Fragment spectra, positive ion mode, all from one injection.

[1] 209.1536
mz:133.1012 int:100
mz:137.0960 int:79 "C9H13O+"
mz:135.0804 int:25 "C9H11O+"
mz:107.0858 int:21 "C8H11+"
mz:149.1324 int:20 "C11H17+"
mz:121.1013 int:16 "C9H13+"
mz:109.0650 int:14 "C7H9O+"
mz:134.1045 int:12
mz:109.1014 int:10 "C8H13+"
mz:138.0993 int:10
mz:173.1324 int:8 "C13H17+"
mz:81.0704 int:7 "C6H9+"
mz:135.1167 int:7 "C10H15+"
mz:191.1429 int:7 "C13H19O+"
ID: Composition C13H21O2+; not identified further. RT = 159 s

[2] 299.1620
mz:199.0728 int:100 "C6H16O5P+"
mz:101.0964 int:57 "C6H13O+"
mz:299.1614 int:36 "C12H28O6P+ precursor"
mz:83.0861 int:31 "C6H11+"
mz:107.0494 int:19
mz:98.9845 int:18 "H4O4P+"
mz:143.0103 int:18 "C2H8O5P+"
mz:200.0762 int:8
mz:124.9999 int:6
mz:102.0997 int:5
mz:149.0597 int:3
mz:243.0987 int:3 "C8H20O6P+"
mz:84.0893 int:2
ID: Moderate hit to Bis(2-butoxyethyl) hydrogen phosphate, CCCCOCCOP(=O)(O)OCCOCCCC; C12H27O6P as [M+H]+. The formula is firmer than the structure. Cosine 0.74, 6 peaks. RT = 194 s

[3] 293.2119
mz:99.0444 int:100 "C5H7O2+"
mz:95.0859 int:78 "C7H11+"
mz:107.0858 int:77 "C8H11+"
mz:123.0806 int:72 "C8H11O+"
mz:125.0962 int:68 "C8H13O+"
mz:93.0703 int:66 "C7H9+"
mz:167.1430 int:62 "C11H19O+"
mz:127.1118 int:57 "C8H15O+"
mz:135.0804 int:53 "C9H11O+"
mz:109.0651 int:53 "C7H9O+"
mz:109.1015 int:51 "C8H13+"
mz:155.1066 int:50 "C9H15O2+"
mz:119.0857 int:49 "C9H11+"
mz:149.1324 int:48 "C11H17+"
ID: Composition C18H29O3+; not identified further. RT = 184 s

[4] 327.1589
mz:137.0596 int:100 "C8H9O2+"
mz:163.0752 int:73 "C10H11O2+"
mz:133.0648 int:38 "C9H9O+"
mz:151.0752 int:15 "C9H11O2+"
mz:295.1326 int:14 "C19H19O3+"
mz:131.0492 int:14 "C9H7O+"
mz:327.1587 int:11 "C20H23O4+ precursor"
mz:138.0629 int:11
mz:164.0786 int:9
mz:135.0804 int:8 "C9H11O+"
mz:145.0648 int:7 "C10H9O+"
mz:121.0649 int:6 "C8H9O+"
mz:263.1062 int:6 "C18H15O2+"
mz:103.0546 int:5 "C8H7+"
ID: Composition C20H23O4+; not identified further. RT = 157 s

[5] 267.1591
mz:209.1171 int:100 "C12H17O3+"
mz:267.1584 int:40 "C15H23O4+ precursor"
mz:249.1483 int:37 "C15H21O3+"
mz:125.0598 int:23 "C7H9O2+"
mz:191.1065 int:20 "C12H15O2+"
mz:167.1066 int:18 "C10H15O2+"
mz:149.0961 int:16 "C10H13O+"
mz:210.1204 int:15
mz:99.0445 int:15 "C5H7O2+"
mz:231.1377 int:13 "C15H19O2+"
mz:123.0806 int:13 "C8H11O+"
mz:189.1272 int:12 "C13H17O+"
mz:121.1013 int:11 "C9H13+"
mz:207.1378 int:11 "C13H19O2+"
ID: Composition C15H23O4+; not identified further. RT = 166 s

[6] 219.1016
mz:219.1013 int:100 "C13H15O3+ precursor"
mz:189.0908 int:73 "C12H13O2+"
mz:201.0909 int:30 "C13H13O2+"
mz:174.0675 int:27 "C11H10O2+•"
mz:159.0803 int:20 "C11H11O+"
mz:131.0855 int:17 "C10H11+"
mz:157.0647 int:11 "C11H9O+"
mz:190.0942 int:11
mz:141.0697 int:10 "C11H9+"
mz:175.0744 int:9
mz:129.0699 int:9 "C10H9+"
mz:169.0644 int:8 "C12H9O+"
mz:191.1070 int:7 "C12H15O2+"
mz:186.0675 int:6
ID: Composition C13H15O3+; not identified further. RT = 148 s

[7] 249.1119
mz:249.1118 int:100 "C14H17O4+ precursor"
mz:159.0803 int:19 "C11H11O+"
mz:187.0752 int:17 "C12H11O2+"
mz:204.0779 int:10 "C12H12O3+•"
mz:131.0855 int:9 "C10H11+"
mz:189.0909 int:9 "C12H13O2+"
mz:231.1013 int:7 "C14H15O3+"
mz:129.0699 int:6 "C10H9+"
mz:161.0960 int:6 "C11H13O+"
mz:157.0647 int:5 "C11H9O+"
mz:171.0803 int:4 "C12H11O+"
mz:221.1167 int:3 "C13H17O3+"
mz:216.0780 int:3 "C13H12O3+•"
mz:219.1010 int:3 "C13H15O3+"
ID: Composition C14H17O4+; not identified further. RT = 143 s

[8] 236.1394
mz:201.1022 int:100 "C12H13N2O+"
mz:218.1287 int:98 "C12H16N3O+"
mz:158.0964 int:26 "C11H12N+"
mz:219.1319 int:16
mz:202.1055 int:15
mz:175.1232 int:7 "C11H15N2+"
mz:176.1069 int:5 "C11H14NO+"
mz:115.0543 int:4
mz:159.1000 int:3
mz:131.0857 int:3
mz:117.0701 int:3
mz:109.0650 int:2
mz:236.1383 int:2 "C12H18N3O2+ precursor"
mz:91.0544 int:2
ID: Composition C12H18N3O2+; not identified further. RT = 165 s

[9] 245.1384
mz:125.0962 int:100 "C8H13O+"
mz:245.1381 int:97 "C12H21O5+ precursor"
mz:189.1120 int:94 "C9H17O4+"
mz:97.1016 int:77 "C7H13+"
mz:227.1276 int:38 "C12H19O4+"
mz:198.1852 int:34
mz:83.0861 int:20 "C6H11+"
mz:107.0858 int:20 "C8H11+"
mz:171.1014 int:18 "C9H15O3+"
mz:190.1154 int:11
mz:126.0995 int:10
mz:199.1886 int:10
mz:135.0805 int:9 "C9H11O+"
mz:153.0908 int:8 "C9H13O2+"
ID: Composition C12H21O5+; not identified further. RT = 161 s

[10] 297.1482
mz:133.0649 int:100 "C9H9O+"
mz:279.1376 int:90 "C19H19O2+"
mz:237.0908 int:70 "C16H13O2+"
mz:107.0495 int:56 "C7H7O+"
mz:297.1477 int:51 "C19H21O3+ precursor"
mz:131.0492 int:42 "C9H7O+"
mz:211.0753 int:40 "C14H11O2+"
mz:199.0753 int:29 "C13H11O2+"
mz:99.0808 int:27 "C6H11O+"
mz:223.0752 int:23 "C15H11O2+"
mz:280.1406 int:22
mz:132.0574 int:21 "C9H8O+•"
mz:238.0944 int:16
mz:225.0910 int:13 "C15H13O2+"
ID: Composition C19H21O3+; not identified further. RT = 180 s

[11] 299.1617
mz:199.0728 int:100 "C6H16O5P+"
mz:101.0964 int:58 "C6H13O+"
mz:299.1614 int:35 "C12H28O6P+ precursor"
mz:83.0861 int:29 "C6H11+"
mz:98.9845 int:18 "H4O4P+"
mz:143.0103 int:18 "C2H8O5P+"
mz:200.0764 int:7
mz:125.0000 int:7
mz:102.0997 int:4
mz:84.0893 int:3
mz:243.0992 int:2 "C8H20O6P+"
ID: C12H27O6P, [M+H]+: Bis(2-butoxyethyl) hydrogen phosphate or an isomer (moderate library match). CCCCOCCOP(=O)(O)OCCOCCCC. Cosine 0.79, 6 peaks. RT = 199 s

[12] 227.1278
mz:227.1275 int:100 "C12H19O4+ precursor"
mz:163.1116 int:73 "C11H15O+"
mz:135.1168 int:46 "C10H15+"
mz:95.0860 int:26 "C7H11+"
mz:145.1011 int:22 "C11H13+"
mz:109.1015 int:20 "C8H13+"
mz:107.0858 int:20 "C8H11+"
mz:93.0703 int:20 "C7H9+"
mz:181.1222 int:19 "C11H17O2+"
mz:81.0704 int:14 "C6H9+"
mz:121.1013 int:14 "C9H13+"
mz:79.0548 int:11 "C6H7+"
mz:164.1150 int:10
mz:123.0807 int:10 "C8H11O+"
ID: Composition C12H19O4+; not identified further. RT = 202 s

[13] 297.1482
mz:133.0648 int:100 "C9H9O+"
mz:107.0495 int:51 "C7H7O+"
mz:279.1375 int:17 "C19H19O2+"
mz:237.0907 int:15 "C16H13O2+"
mz:134.0681 int:11
mz:191.1064 int:8 "C12H15O2+"
mz:261.1271 int:7 "C19H17O+"
mz:211.0752 int:6 "C14H11O2+"
mz:297.1466 int:6 "C19H21O3+ precursor"
mz:223.0753 int:6 "C15H11O2+"
mz:105.0702 int:6 "C8H9+"
mz:177.0909 int:5 "C11H13O2+"
mz:99.0444 int:5 "C5H7O2+"
mz:238.0946 int:4
ID: Composition C19H21O3+; not identified further. RT = 175 s

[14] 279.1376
mz:279.1373 int:100 "C19H19O2+ precursor"
mz:225.0908 int:56 "C15H13O2+"
mz:211.0752 int:42 "C14H11O2+"
mz:237.0909 int:39 "C16H13O2+"
mz:223.0752 int:19 "C15H11O2+"
mz:199.0753 int:16 "C13H11O2+"
mz:131.0492 int:15 "C9H7O+"
mz:107.0495 int:13 "C7H7O+"
mz:261.1269 int:13 "C19H17O+"
mz:251.1061 int:12 "C17H15O2+"
mz:226.0942 int:12
mz:238.0948 int:11
mz:132.0573 int:10 "C9H8O+•"
mz:212.0784 int:8
ID: Composition C19H19O2+; not identified further. RT = 179 s

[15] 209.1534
mz:123.0806 int:100 "C8H11O+"
mz:151.1117 int:87 "C10H15O+"
mz:133.1012 int:72
mz:99.0444 int:67 "C5H7O2+"
mz:99.0808 int:51 "C6H11O+"
mz:93.0703 int:45 "C7H9+"
mz:125.0962 int:40 "C8H13O+"
mz:153.0908 int:39 "C9H13O2+"
mz:209.1534 int:37 "C13H21O2+ precursor"
mz:109.1014 int:33 "C8H13+"
mz:107.0858 int:31 "C8H11+"
mz:135.0804 int:26 "C9H11O+"
mz:173.1324 int:25 "C13H17+"
mz:119.0857 int:25 "C9H11+"
ID: Composition C13H21O2+; not identified further. RT = 143 s

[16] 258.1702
mz:155.1066 int:100 "C9H15O2+"
mz:86.0606 int:46 "C4H8NO+"
mz:95.0860 int:34 "C7H11+"
mz:104.0710 int:33 "C4H10NO2+"
mz:240.1591 int:25 "C13H22NO3+"
mz:137.0961 int:21 "C9H13O+"
mz:109.1015 int:18 "C8H13+"
mz:258.1696 int:17 "C13H24NO4+ precursor"
mz:119.0857 int:13 "C9H11+"
mz:222.1485 int:13 "C13H20NO2+"
mz:156.1100 int:12
mz:93.0704 int:8 "C7H9+"
mz:87.0446 int:8 "C4H7O2+"
mz:85.0290 int:5 "C4H5O2+"
ID: Likely formula C13H23NO4 ([M+H]+, ion C13H24NO4+). RT = 187 s

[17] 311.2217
mz:151.0389 int:100 "C8H7O3+"
mz:107.0858 int:19 "C8H11+"
mz:125.0962 int:19 "C8H13O+"
mz:115.0756 int:18 "C6H11O2+"
mz:127.1117 int:15 "C8H15O+"
mz:155.1065 int:15 "C9H15O2+"
mz:123.0805 int:14 "C8H11O+"
mz:99.0444 int:14 "C5H7O2+"
mz:275.2047 int:14
mz:225.0912 int:13
mz:193.1587 int:12 "C13H21O+"
mz:95.0860 int:12 "C7H11+"
mz:93.0703 int:11 "C7H9+"
mz:119.0857 int:11 "C9H11+"
ID: Composition C18H31O4+; not identified further. RT = 194 s

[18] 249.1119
mz:249.1117 int:100 "C14H17O4+ precursor"
mz:159.0802 int:20 "C11H11O+"
mz:187.0751 int:17 "C12H11O2+"
mz:131.0854 int:10 "C10H11+"
mz:189.0908 int:10 "C12H13O2+"
mz:204.0778 int:9 "C12H12O3+•"
mz:231.1012 int:8 "C14H15O3+"
mz:161.0959 int:7 "C11H13O+"
mz:129.0699 int:6 "C10H9+"
mz:157.0646 int:5 "C11H9O+"
mz:171.0800 int:5 "C12H11O+"
mz:221.1168 int:4 "C13H17O3+"
mz:216.0777 int:3 "C13H12O3+•"
mz:199.0748 int:3 "C13H11O2+"
ID: Composition C14H17O4+; not identified further. RT = 148 s

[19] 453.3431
mz:453.3430 int:100 "C24H45N4O4+ precursor"
mz:435.3326 int:60 "C24H43N4O3+"
mz:209.1647 int:36 "C12H21N2O+"
mz:322.2483 int:34 "C18H32N3O2+"
mz:114.0916 int:32 "C6H12NO+"
mz:436.3357 int:21
mz:226.1912 int:11 "C12H24N3O+"
mz:96.0812 int:11 "C6H10N+"
mz:228.1591 int:11 "C12H22NO3+"
mz:323.2520 int:9
mz:113.1075 int:6 "C6H13N2+"
mz:340.2576 int:6
mz:210.1680 int:5
mz:227.1751 int:5 "C12H23N2O2+"
ID: Composition C24H45N4O4+; not identified further. RT = 141 s

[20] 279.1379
mz:279.1378 int:100 "C19H19O2+ precursor"
mz:211.0751 int:57 "C14H11O2+"
mz:225.0907 int:54 "C15H13O2+"
mz:237.0906 int:51 "C16H13O2+"
mz:238.0944 int:12
mz:226.0941 int:11
mz:212.0784 int:10
mz:199.0752 int:9 "C13H11O2+"
mz:107.0494 int:9 "C7H7O+"
mz:135.0804 int:7 "C9H11O+"
mz:117.0700 int:7 "C9H9+"
mz:223.0752 int:6 "C15H11O2+"
mz:131.0491 int:6 "C9H7O+"
mz:123.0442 int:4 "C7H7O2+"
ID: Composition C19H19O2+; not identified further. RT = 141 s

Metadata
Sample origin: Homo sapiens
MS platform: Q Exactive
Preparation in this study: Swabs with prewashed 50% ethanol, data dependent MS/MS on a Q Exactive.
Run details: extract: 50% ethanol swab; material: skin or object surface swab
Project: MS Group 4 Person 4.1 through 4.4
